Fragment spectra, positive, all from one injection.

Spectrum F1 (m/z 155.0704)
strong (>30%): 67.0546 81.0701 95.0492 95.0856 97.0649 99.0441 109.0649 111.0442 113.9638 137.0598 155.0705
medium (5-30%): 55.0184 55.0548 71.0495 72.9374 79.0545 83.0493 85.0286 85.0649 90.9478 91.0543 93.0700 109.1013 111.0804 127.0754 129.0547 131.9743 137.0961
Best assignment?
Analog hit: 2-(hydroxymethyl)benzoic acid | O=C(O)c1ccccc1CO | [M+H]+ | delta +2.0157 | +H2. Formula C8H10O3, [M+H]+. The formula is firmer than the structure. Observed at 1.4 min.
Assigned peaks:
  155.0705: C8H11O3+ precursor
  137.0598: C8H9O2+ loss of H2O
  127.0754: C7H11O2+ loss of CO
  111.0804: C7H11O+ loss of CO2
  111.0442: C6H7O2+ loss of C2H4O
  109.0649: C7H9O+ loss of CH2O2
  99.0441: C5H7O2+ loss of C3H4O
  97.0649: C6H9O+ loss of C2H2O2
  95.0492: C6H7O+ loss of C2H4O2
  93.0700: C7H9+ loss of CH2O3
  91.0543: C7H7+ loss of CH2O2 + H2O
  85.0649: C5H9O+ loss of C3H2O2
  85.0286: C4H5O2+ loss of C4H6O
  83.0493: C5H7O+ loss of C3H4O2
  81.0701: C6H9+ loss of C2H2O3
  79.0545: C6H7+ loss of C2H4O3
  71.0495: C4H7O+ loss of C4H4O2
  67.0546: C5H7+ loss of C3H4O3
  55.0548: C4H7+ loss of C4H4O3
  55.0184: C3H3O+ loss of C5H8O2

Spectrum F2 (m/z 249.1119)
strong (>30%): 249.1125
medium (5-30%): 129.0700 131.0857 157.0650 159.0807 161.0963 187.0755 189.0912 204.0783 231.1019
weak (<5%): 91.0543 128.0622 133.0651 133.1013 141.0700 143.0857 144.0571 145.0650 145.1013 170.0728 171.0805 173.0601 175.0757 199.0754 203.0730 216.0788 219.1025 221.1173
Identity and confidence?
Level 3: related to the [M+H-H2O]+ ion of 1-[3-hydroxy-2-(2-hydroxypropan-2-yl)-2,3-dihydro-1-benzofuran-5-yl]ethanone, CC(=O)c1ccc2c(c1)C(O)C(C(C)(C)O)O2, with +CH2O (+30.0106 Da). That gives C14H17O4+. Treat the relationship as a lead only. Observed at 2.9 min.
Assigned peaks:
  249.1125: C14H17O4+ precursor
  231.1019: C14H15O3+ loss of H2O
  219.1025: C13H15O3+ loss of CH2O
  216.0788: C13H12O3+•
  204.0783: C12H12O3+•
  199.0754: C13H11O2+ loss of CH6O2
  189.0912: C12H13O2+ loss of C2H4O2
  187.0755: C12H11O2+ loss of C2H6O2
  175.0757: C11H11O2+ loss of C3H6O2
  171.0805: C12H11O+ loss of C2H6O3
  161.0963: C11H13O+ loss of C3H4O3
  159.0807: C11H11O+ loss of C3H6O3
  157.0650: C11H9O+ loss of C3H8O3
  145.1013: C11H13+ loss of C3H4O4
  145.0650: C10H9O+ loss of C4H8O3
  141.0700: C11H9+ loss of C3H8O4
  131.0857: C10H11+ loss of C4H6O4
  129.0700: C10H9+ loss of C4H8O4
  91.0543: C7H7+ loss of C7H10O4

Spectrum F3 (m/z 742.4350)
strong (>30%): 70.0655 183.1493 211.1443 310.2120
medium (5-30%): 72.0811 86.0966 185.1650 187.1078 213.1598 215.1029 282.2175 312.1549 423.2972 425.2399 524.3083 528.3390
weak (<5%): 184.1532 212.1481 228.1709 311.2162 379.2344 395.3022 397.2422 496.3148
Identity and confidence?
Likely formula C34H59N7O11 ([M+H]+, ion C34H60N7O11+). Likely class: Carboxylic acids and derivatives. Observed at 2.7 min.
Assigned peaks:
  312.1549: C14H22N3O5+
  310.2120: C16H28N3O3+
  282.2175: C15H28N3O2+
  215.1029: C9H15N2O4+
  213.1598: C11H21N2O2+
  211.1443: C11H19N2O2+
  187.1078: C8H15N2O3+
  185.1650: C10H21N2O+
  183.1493: C10H19N2O+
  86.0966: C5H12N+
  72.0811: C4H10N+
  70.0655: C4H8N+

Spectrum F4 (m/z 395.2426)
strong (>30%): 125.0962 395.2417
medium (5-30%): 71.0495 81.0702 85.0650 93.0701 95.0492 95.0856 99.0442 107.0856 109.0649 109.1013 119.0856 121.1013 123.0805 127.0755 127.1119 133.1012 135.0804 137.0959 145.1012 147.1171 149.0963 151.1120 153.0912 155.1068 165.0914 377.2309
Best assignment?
Ion formula probably C22H35O6+. Observed at 3.2 min.
Assigned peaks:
  395.2417: C22H35O6+ precursor
  165.0914: C10H13O2+
  155.1068: C9H15O2+
  153.0912: C9H13O2+
  151.1120: C10H15O+
  149.0963: C10H13O+
  147.1171: C11H15+
  145.1012: C11H13+
  137.0959: C9H13O+
  127.1119: C8H15O+
  127.0755: C7H11O2+
  119.0856: C9H11+
  109.1013: C8H13+
  109.0649: C7H9O+
  107.0856: C8H11+
  99.0442: C5H7O2+
  95.0856: C7H11+
  95.0492: C6H7O+
  93.0701: C7H9+
  85.0650: C5H9O+
  81.0702: C6H9+
  71.0495: C4H7O+

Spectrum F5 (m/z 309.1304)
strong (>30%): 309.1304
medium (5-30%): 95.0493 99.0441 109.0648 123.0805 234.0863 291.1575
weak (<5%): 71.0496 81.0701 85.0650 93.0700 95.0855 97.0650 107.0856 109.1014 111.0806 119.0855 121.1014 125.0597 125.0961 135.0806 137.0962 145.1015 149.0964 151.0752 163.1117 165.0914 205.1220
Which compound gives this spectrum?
Likely formula C14H22O6 ([M+Na]+, ion C14H22NaO6+). Likely class: Benzene and substituted derivatives. Observed at 2.3 min.
Possible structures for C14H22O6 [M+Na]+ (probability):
  0.52 COc1cc(CCCO)cc(OC)c1OC(CO)CO
  0.48 other
Assigned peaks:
  309.1304: C14H22NaO6+ precursor
  234.0863: C11H15NaO4+•
  205.1220: C13H17O2+ loss of CH5NaO4
  165.0914: C10H13O2+ loss of C4H9NaO4
  163.1117: C11H15O+ loss of C3H7NaO5
  151.0752: C9H11O2+ loss of C5H11NaO4
  149.0964: C10H13O+ loss of C4H9NaO5
  145.1015: C11H13+ loss of C3H9NaO6
  137.0962: C9H13O+ loss of C5H9NaO5
  125.0597: C7H9O2+ loss of C7H13NaO4
  119.0855: C9H11+ loss of C5H11NaO6
  111.0806: C7H11O+ loss of C7H11NaO5
  109.1014: C8H13+
  109.0648: C7H9O+
  107.0856: C8H11+
  99.0441: C5H7O2+
  97.0650: C6H9O+
  95.0855: C7H11+
  95.0493: C6H7O+
  93.0700: C7H9+
  85.0650: C5H9O+
  81.0701: C6H9+
  71.0496: C4H7O+

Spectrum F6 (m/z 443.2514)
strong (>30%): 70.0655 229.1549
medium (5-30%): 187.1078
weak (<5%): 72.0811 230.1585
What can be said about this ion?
Likely formula C20H34N4O7 ([M+H]+, ion C20H35N4O7+). Observed at 2.2 min.
Possible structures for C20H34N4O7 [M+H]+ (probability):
  0.07 CC(C)CC(NC(=O)C1CCCN1C(=O)C(NC(=O)C(N)CC(=O)O)C(C)C)C(=O)O (in silico)
  0.04 CCC(C)C(NC(=O)C1CCCN1C(=O)C(NC(=O)C(N)CC(=O)O)C(C)C)C(=O)O (in silico)
  0.89 other
Assigned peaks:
  229.1549: C11H21N2O3+
  187.1078: C8H15N2O3+
  72.0811: C4H10N+
  70.0655: C4H8N+

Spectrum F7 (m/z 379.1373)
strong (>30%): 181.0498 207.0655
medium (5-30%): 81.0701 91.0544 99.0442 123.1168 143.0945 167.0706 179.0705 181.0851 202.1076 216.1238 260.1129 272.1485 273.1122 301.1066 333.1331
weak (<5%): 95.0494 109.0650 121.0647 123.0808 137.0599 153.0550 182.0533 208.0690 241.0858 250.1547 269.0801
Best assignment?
Likely formula C19H22O8 ([M+H]+, ion C19H23O8+). Observed at 2.5 min.
Possible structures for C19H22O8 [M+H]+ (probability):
  0.18 COc1cc(C(=O)C(CO)c2cc(OC)c(O)c(OC)c2)cc(OC)c1O
  0.07 COc1cc(C(=O)C(CO)Oc2c(OC)cccc2OC)cc(OC)c1O
  0.75 other
Assigned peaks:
  333.1331: C18H21O6+ loss of CH2O2
  301.1066: C17H17O5+ loss of C2H6O3
  273.1122: C16H17O4+ loss of C3H6O4
  269.0801: C16H13O4+ loss of C3H10O4
  241.0858: C15H13O3+ loss of C4H10O5
  207.0655: C11H11O4+ loss of C8H12O4
  181.0498: C9H9O4+ loss of C10H14O4
  179.0705: C10H11O3+
  167.0706: C9H11O3+
  153.0550: C8H9O3+
  137.0599: C8H9O2+
  123.1168: C9H15+
  121.0647: C8H9O+
  109.0650: C7H9O+
  99.0442: C5H7O2+
  91.0544: C7H7+
  81.0701: C6H9+

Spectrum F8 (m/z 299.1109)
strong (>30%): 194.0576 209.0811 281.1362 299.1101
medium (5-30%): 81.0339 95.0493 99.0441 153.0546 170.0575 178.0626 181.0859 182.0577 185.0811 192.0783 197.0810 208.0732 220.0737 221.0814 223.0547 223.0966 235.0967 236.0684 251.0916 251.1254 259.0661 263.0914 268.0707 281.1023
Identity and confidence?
The ion is C14H19O7+. Observed at 1.7 min.
Assigned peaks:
  299.1101: C14H19O7+ precursor
  281.1023: C14H17O6+ loss of H2O
  263.0914: C14H15O5+ loss of 2 H2O
  251.0916: C13H15O5+ loss of CH4O2
  236.0684: C12H12O5+•
  235.0967: C13H15O4+ loss of CH2O2 + H2O
  223.0966: C12H15O4+ loss of C2H4O3
  221.0814: C12H13O4+ loss of C2H6O3
  220.0737: C12H12O4+•
  209.0811: C11H13O4+ loss of C3H6O3
  208.0732: C11H12O4+•
  197.0810: C10H13O4+ loss of C4H6O3
  194.0576: C10H10O4+•
  192.0783: C11H12O3+•
  185.0811: C9H13O4+ loss of C5H6O3
  182.0577: C9H10O4+•
  181.0859: C10H13O3+ loss of C4H6O4
  178.0626: C10H10O3+•
  153.0546: C8H9O3+ loss of C6H10O4
  99.0441: C5H7O2+
  95.0493: C6H7O+
  81.0339: C5H5O+

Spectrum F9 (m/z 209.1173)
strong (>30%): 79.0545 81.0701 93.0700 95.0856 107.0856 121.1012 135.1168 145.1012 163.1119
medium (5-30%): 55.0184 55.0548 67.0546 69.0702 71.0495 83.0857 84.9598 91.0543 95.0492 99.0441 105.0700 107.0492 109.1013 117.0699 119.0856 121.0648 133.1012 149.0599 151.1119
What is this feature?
Level 3: related to the [M+H]+ ion of Dihydroactinidiolide, CC1(C)CCCC2(C)OC(=O)C=C12, with +CO (+27.9949 Da). Ion C12H17O3+, neutral C12H16O3. The scaffold is a hypothesis. Observed at 3.4 min.
Assigned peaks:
  163.1119: C11H15O+ loss of CH2O2
  149.0599: C9H9O2+ loss of C3H8O
  145.1012: C11H13+ loss of CH2O2 + H2O
  135.1168: C10H15+ loss of C2H2O3
  121.0648: C8H9O+ loss of C4H8O2
  119.0856: C9H11+ loss of C3H6O3
  117.0699: C9H9+ loss of C3H8O3
  109.1013: C8H13+ loss of C4H4O3
  107.0856: C8H11+ loss of C4H6O3
  107.0492: C7H7O+ loss of C5H10O2
  105.0700: C8H9+ loss of C4H8O3
  95.0856: C7H11+ loss of C5H6O3
  95.0492: C6H7O+ loss of C6H10O2
  93.0700: C7H9+ loss of C5H8O3
  91.0543: C7H7+ loss of C5H10O3
  81.0701: C6H9+ loss of C6H8O3
  79.0545: C6H7+ loss of C6H10O3
  71.0495: C4H7O+ loss of C8H10O2
  69.0702: C5H9+ loss of C7H8O3
  67.0546: C5H7+ loss of C7H10O3
  55.0548: C4H7+ loss of C8H10O3
  55.0184: C3H3O+ loss of C9H14O2

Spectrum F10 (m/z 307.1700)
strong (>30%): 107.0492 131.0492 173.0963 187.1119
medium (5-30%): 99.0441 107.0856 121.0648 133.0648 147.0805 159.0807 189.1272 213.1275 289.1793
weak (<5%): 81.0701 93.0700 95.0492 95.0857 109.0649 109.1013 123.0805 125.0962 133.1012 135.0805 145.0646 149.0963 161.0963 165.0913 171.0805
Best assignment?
The ion is C21H23O2+. Observed at 3.3 min.
Assigned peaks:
  213.1275: C15H17O+ loss of C6H6O
  189.1272: C13H17O+ loss of C8H6O
  187.1119: C13H15O+ loss of C8H8O
  173.0963: C12H13O+ loss of C9H10O
  171.0805: C12H11O+ loss of C9H12O
  161.0963: C11H13O+ loss of C10H10O
  159.0807: C11H11O+ loss of C10H12O
  149.0963: C10H13O+ loss of C11H10O
  147.0805: C10H11O+ loss of C11H12O
  133.0648: C9H9O+ loss of C12H14O
  131.0492: C9H7O+ loss of C12H16O
  121.0648: C8H9O+ loss of C13H14O
  109.0649: C7H9O+ loss of C14H14O
  107.0856: C8H11+
  107.0492: C7H7O+
  99.0441: C5H7O2+
  95.0857: C7H11+
  81.0701: C6H9+

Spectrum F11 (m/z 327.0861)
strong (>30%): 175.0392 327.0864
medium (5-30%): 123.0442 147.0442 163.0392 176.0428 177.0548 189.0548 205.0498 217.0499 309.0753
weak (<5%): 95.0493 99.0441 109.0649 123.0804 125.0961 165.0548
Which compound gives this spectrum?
The ion is C18H15O6+. Likely class: Flavonoids. Observed at 2.3 min.
Assigned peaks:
  327.0864: C18H15O6+ precursor
  309.0753: C18H13O5+ loss of H2O
  217.0499: C12H9O4+ loss of C6H6O2
  205.0498: C11H9O4+ loss of C7H6O2
  189.0548: C11H9O3+ loss of C7H6O3
  177.0548: C10H9O3+ loss of C8H6O3
  175.0392: C10H7O3+ loss of C8H8O3
  163.0392: C9H7O3+ loss of C9H8O3
  147.0442: C9H7O2+ loss of C9H8O4
  123.0442: C7H7O2+

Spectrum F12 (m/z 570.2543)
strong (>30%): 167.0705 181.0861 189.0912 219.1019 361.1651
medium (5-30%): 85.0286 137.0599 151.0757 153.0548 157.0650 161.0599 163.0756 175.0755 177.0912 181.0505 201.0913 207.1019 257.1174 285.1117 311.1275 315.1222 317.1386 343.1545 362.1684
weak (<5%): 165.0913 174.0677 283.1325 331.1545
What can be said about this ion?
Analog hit: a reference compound | COc1ccc(C2Oc3c(OC)cc(CCCO)cc3C2COC2OC(CO)C(O)C(O)C2O)cc1OC | [M+NH4]+ | delta +15.9949 | +O. Likely C27H36O12, observed as [M+NH4]+. Treat the relationship as a lead only. Observed at 2.5 min.
Assigned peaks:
  361.1651: C20H25O6+
  343.1545: C20H23O5+
  331.1545: C19H23O5+
  317.1386: C18H21O5+
  315.1222: C18H19O5+
  311.1275: C19H19O4+
  285.1117: C17H17O4+
  283.1325: C18H19O3+
  257.1174: C16H17O3+
  207.1019: C12H15O3+
  189.0912: C12H13O2+
  181.0861: C10H13O3+
  177.0912: C11H13O2+
  175.0755: C11H11O2+
  167.0705: C9H11O3+
  165.0913: C10H13O2+
  163.0756: C10H11O2+
  161.0599: C10H9O2+
  157.0650: C11H9O+
  153.0548: C8H9O3+
  151.0757: C9H11O2+
  137.0599: C8H9O2+
  85.0286: C4H5O2+

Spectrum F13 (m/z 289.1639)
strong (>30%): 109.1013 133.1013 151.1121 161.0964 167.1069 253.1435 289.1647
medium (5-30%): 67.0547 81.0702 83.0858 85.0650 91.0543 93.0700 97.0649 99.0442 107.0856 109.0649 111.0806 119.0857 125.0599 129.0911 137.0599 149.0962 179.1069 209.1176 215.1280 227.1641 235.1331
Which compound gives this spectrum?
Likely formula C14H24O6 ([M+H]+, ion C14H25O6+). Observed at 2.6 min.
Assigned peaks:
  289.1647: C14H25O6+ precursor
  253.1435: C14H21O4+ loss of 2 H2O
  235.1331: C14H19O3+ loss of 3 H2O
  227.1641: C13H23O3+ loss of CH2O3
  215.1280: C11H19O4+ loss of C3H6O2
  209.1176: C12H17O3+ loss of C2H8O3
  179.1069: C11H15O2+ loss of C3H10O4
  167.1069: C10H15O2+ loss of C4H10O4
  161.0964: C11H13O+ loss of C3H12O5
  151.1121: C10H15O+ loss of C4H10O5
  149.0962: C10H13O+ loss of C4H12O5
  137.0599: C8H9O2+ loss of C6H16O4
  129.0911: C7H13O2+ loss of C7H12O4
  125.0599: C7H9O2+ loss of C7H16O4
  119.0857: C9H11+ loss of C5H14O6
  111.0806: C7H11O+ loss of C7H14O5
  109.1013: C8H13+ loss of C6H12O6
  109.0649: C7H9O+ loss of C7H16O5
  107.0856: C8H11+ loss of C6H14O6
  99.0442: C5H7O2+ loss of C9H18O4
  97.0649: C6H9O+ loss of C8H16O5
  93.0700: C7H9+ loss of C7H16O6
  91.0543: C7H7+ loss of C7H18O6
  85.0650: C5H9O+
  83.0858: C6H11+
  81.0702: C6H9+
  67.0547: C5H7+

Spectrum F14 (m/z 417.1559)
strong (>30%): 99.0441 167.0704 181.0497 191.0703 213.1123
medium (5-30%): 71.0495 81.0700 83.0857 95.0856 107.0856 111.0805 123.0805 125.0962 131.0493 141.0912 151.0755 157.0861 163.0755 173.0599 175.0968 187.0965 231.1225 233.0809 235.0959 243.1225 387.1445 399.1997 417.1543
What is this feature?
The ion is C22H25O8+. Observed at 3.5 min.
Assigned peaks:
  417.1543: C22H25O8+ precursor
  387.1445: C21H23O7+ loss of CH2O
  243.1225: C12H19O5+ loss of C10H6O3
  235.0959: C13H15O4+ loss of C9H10O4
  233.0809: C13H13O4+ loss of C9H12O4
  231.1225: C11H19O5+ loss of C11H6O3
  213.1123: C11H17O4+
  191.0703: C11H11O3+
  187.0965: C9H15O4+
  181.0497: C9H9O4+
  175.0968: C8H15O4+
  173.0599: C11H9O2+
  167.0704: C9H11O3+
  163.0755: C10H11O2+
  157.0861: C8H13O3+
  151.0755: C9H11O2+
  141.0912: C8H13O2+
  131.0493: C9H7O+
  111.0805: C7H11O+
  107.0856: C8H11+
  99.0441: C5H7O2+
  95.0856: C7H11+
  83.0857: C6H11+
  81.0700: C6H9+
  71.0495: C4H7O+

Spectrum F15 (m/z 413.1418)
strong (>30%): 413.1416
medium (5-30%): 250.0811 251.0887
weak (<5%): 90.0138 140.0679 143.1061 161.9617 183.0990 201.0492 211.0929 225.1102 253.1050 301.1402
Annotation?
Likely formula C17H26O10 ([M+Na]+, ion C17H26NaO10+). Observed at 0.9 min.
Possible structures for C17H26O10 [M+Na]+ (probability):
  0.18 COc1cc(CC(O)CO)cc(OC)c1OC1OC(CO)C(O)C(O)C1O
  0.82 other
Assigned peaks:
  413.1416: C17H26NaO10+ precursor
  301.1402: C16H22NaO4+ loss of CH4O6
  253.1050: C11H18NaO5+ loss of C6H8O5
  251.0887: C11H16NaO5+ loss of C6H10O5
  250.0811: C11H15NaO5+•
  225.1102: C10H18NaO4+ loss of C7H8O6
  183.0990: C8H16NaO3+
  143.1061: C8H15O2+

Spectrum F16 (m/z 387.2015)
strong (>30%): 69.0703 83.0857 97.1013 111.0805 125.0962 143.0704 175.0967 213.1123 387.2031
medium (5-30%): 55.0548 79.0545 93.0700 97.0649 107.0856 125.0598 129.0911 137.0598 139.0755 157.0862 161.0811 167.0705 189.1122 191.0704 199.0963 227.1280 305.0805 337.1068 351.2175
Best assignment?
The ion is C19H31O8+. Observed at 3.5 min.
Assigned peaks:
  387.2031: C19H31O8+ precursor
  227.1280: C12H19O4+ loss of C7H12O4
  213.1123: C11H17O4+ loss of C8H14O4
  199.0963: C10H15O4+ loss of C9H16O4
  191.0704: C11H11O3+ loss of C8H20O5
  189.1122: C9H17O4+ loss of C10H14O4
  175.0967: C8H15O4+
  167.0705: C9H11O3+
  161.0811: C7H13O4+
  157.0862: C8H13O3+
  143.0704: C7H11O3+
  139.0755: C8H11O2+
  137.0598: C8H9O2+
  129.0911: C7H13O2+
  125.0598: C7H9O2+
  111.0805: C7H11O+
  107.0856: C8H11+
  97.1013: C7H13+
  97.0649: C6H9O+
  93.0700: C7H9+
  83.0857: C6H11+
  79.0545: C6H7+
  69.0703: C5H9+
  55.0548: C4H7+

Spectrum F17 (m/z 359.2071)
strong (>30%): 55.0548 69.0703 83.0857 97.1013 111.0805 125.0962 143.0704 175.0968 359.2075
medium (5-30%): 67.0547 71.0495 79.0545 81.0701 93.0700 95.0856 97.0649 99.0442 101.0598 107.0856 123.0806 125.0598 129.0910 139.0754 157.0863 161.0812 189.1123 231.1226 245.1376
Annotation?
Ion formula probably C18H31O7+. Observed at 3.3 min.
Assigned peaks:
  359.2075: C18H31O7+ precursor
  245.1376: C12H21O5+ loss of C6H10O2
  231.1226: C11H19O5+ loss of C7H12O2
  189.1123: C9H17O4+ loss of C9H14O3
  175.0968: C8H15O4+ loss of C10H16O3
  161.0812: C7H13O4+ loss of C11H18O3
  157.0863: C8H13O3+
  143.0704: C7H11O3+
  139.0754: C8H11O2+
  129.0910: C7H13O2+
  125.0598: C7H9O2+
  111.0805: C7H11O+
  107.0856: C8H11+
  101.0598: C5H9O2+
  99.0442: C5H7O2+
  97.1013: C7H13+
  97.0649: C6H9O+
  95.0856: C7H11+
  93.0700: C7H9+
  83.0857: C6H11+
  81.0701: C6H9+
  79.0545: C6H7+
  71.0495: C4H7O+
  69.0703: C5H9+
  67.0547: C5H7+
  55.0548: C4H7+

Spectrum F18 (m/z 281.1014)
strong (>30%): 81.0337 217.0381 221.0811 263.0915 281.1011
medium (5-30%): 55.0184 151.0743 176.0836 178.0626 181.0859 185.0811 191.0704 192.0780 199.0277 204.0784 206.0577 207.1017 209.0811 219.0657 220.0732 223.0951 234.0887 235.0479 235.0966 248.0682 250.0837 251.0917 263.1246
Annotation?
The ion is C14H17O6+. Observed at 1.7 min.
Assigned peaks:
  281.1011: C14H17O6+ precursor
  263.0915: C14H15O5+ loss of H2O
  251.0917: C13H15O5+ loss of CH2O
  235.0966: C13H15O4+ loss of CH2O2
  234.0887: C13H14O4+•
  221.0811: C12H13O4+ loss of C2H4O2
  220.0732: C12H12O4+•
  219.0657: C12H11O4+ loss of C2H6O2
  209.0811: C11H13O4+ loss of C3H4O2
  207.1017: C12H15O3+ loss of C2H2O3
  206.0577: C11H10O4+•
  204.0784: C12H12O3+•
  192.0780: C11H12O3+•
  191.0704: C11H11O3+ loss of C3H6O3
  185.0811: C9H13O4+ loss of C5H4O2
  181.0859: C10H13O3+ loss of C4H4O3
  81.0337: C5H5O+
  55.0184: C3H3O+

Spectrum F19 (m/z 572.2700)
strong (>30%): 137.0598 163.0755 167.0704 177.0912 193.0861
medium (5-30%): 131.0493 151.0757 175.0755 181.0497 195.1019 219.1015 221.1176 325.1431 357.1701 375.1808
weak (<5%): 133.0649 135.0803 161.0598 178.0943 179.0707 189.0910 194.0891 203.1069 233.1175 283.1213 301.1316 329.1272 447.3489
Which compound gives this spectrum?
Likely formula C27H38O12 ([M+NH4]+, ion C27H42NO12+). Observed at 2.5 min.
Assigned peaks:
  375.1808: C21H27O6+ loss of C6H15NO6
  221.1176: C13H17O3+
  219.1015: C13H15O3+
  203.1069: C13H15O2+
  195.1019: C11H15O3+
  193.0861: C11H13O3+
  181.0497: C9H9O4+
  177.0912: C11H13O2+
  175.0755: C11H11O2+
  167.0704: C9H11O3+
  163.0755: C10H11O2+
  161.0598: C10H9O2+
  151.0757: C9H11O2+
  137.0598: C8H9O2+
  133.0649: C9H9O+
  131.0493: C9H7O+

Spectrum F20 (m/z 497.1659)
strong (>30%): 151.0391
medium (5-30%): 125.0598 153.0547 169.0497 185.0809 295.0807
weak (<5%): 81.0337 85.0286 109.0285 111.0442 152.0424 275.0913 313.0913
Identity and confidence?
The ion is C23H29O12+. Likely class: Tannins. Observed at 2.9 min.
Assigned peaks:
  295.0807: C14H15O7+
  185.0809: C9H13O4+
  169.0497: C8H9O4+
  153.0547: C8H9O3+
  151.0391: C8H7O3+
  125.0598: C7H9O2+

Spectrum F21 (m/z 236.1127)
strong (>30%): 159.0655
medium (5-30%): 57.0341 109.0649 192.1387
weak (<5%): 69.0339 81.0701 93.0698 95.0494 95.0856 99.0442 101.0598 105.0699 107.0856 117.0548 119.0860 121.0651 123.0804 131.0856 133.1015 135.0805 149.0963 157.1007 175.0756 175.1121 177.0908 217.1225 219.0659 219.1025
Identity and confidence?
The ion is C9H18NO6+. Observed at 2.6 min.
Possible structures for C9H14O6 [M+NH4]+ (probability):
  0.30 triacetin, CC(=O)OCC(COC(C)=O)OC(C)=O
  0.70 other
Assigned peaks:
  159.0655: C7H11O4+ loss of C2H7NO2
  109.0649: C7H9O+ loss of C2H9NO5
  95.0494: C6H7O+ loss of C3H11NO5
  57.0341: C3H5O+ loss of C6H13NO5

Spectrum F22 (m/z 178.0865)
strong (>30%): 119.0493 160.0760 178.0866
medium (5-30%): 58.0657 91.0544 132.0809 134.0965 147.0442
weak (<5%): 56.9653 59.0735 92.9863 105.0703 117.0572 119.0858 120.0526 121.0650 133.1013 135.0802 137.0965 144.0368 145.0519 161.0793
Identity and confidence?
Likely formula C10H11NO2 ([M+H]+, ion C10H12NO2+). Observed at 1.7 min.
Possible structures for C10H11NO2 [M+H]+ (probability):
  0.06 CN1CC23CC1C=CC2=CC(=O)O3
  0.06 3-(methylaminomethyl)-3H-2-benzofuran-1-one, CNCC1OC(=O)c2ccccc21
  0.88 other
Assigned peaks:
  178.0866: C10H12NO2+ precursor
  160.0760: C10H10NO+ loss of H2O
  147.0442: C9H7O2+ loss of CH5N
  134.0965: C9H12N+ loss of CO2
  132.0809: C9H10N+ loss of CH2O2
  119.0493: C8H7O+ loss of C2H5NO
  91.0544: C7H7+ loss of C3H5NO2
  58.0657: C3H8N+ loss of C7H4O2

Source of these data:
Source: Homo sapiens
Instrument: Q Exactive
Extract: ethanol-water (9:1)
Material: oral cavity
Clinical group: healthy
Method: C18 positive ESI, Q Exactive
Dataset: Amerindians UrbanizationGradient
Tags: feces, urine, skin, urban
